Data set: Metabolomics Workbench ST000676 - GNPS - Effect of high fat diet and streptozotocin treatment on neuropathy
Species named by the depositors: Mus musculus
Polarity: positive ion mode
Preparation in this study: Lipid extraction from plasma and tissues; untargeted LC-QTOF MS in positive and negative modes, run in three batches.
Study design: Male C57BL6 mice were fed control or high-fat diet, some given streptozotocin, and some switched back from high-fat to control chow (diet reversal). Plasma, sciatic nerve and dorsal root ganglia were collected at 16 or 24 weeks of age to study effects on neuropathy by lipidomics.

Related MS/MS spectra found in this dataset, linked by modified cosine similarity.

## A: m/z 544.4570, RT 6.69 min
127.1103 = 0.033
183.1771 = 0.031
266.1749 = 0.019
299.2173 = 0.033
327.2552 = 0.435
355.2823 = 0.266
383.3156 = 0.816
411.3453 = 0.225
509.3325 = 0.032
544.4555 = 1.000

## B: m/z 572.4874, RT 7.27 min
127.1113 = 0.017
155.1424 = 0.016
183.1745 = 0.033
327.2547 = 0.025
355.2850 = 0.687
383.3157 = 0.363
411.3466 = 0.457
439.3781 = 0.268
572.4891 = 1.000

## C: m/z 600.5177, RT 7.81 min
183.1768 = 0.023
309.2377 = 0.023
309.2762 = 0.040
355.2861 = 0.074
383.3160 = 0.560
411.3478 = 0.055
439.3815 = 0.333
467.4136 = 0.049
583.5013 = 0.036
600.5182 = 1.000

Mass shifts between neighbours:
B = A +C2H4 (28.0304)
C = B +C2H4 (28.0303)

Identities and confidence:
B: [M+NH4]+ of TG 30:0, C33H62O6 (rule-based lipid annotation).
A: Ion C31H62NO6+, likely [M+NH4]+ of C31H58O6; structure open.
C: triacylglycerol; TG 32:0; C35H66O6; [M+NH4]+.
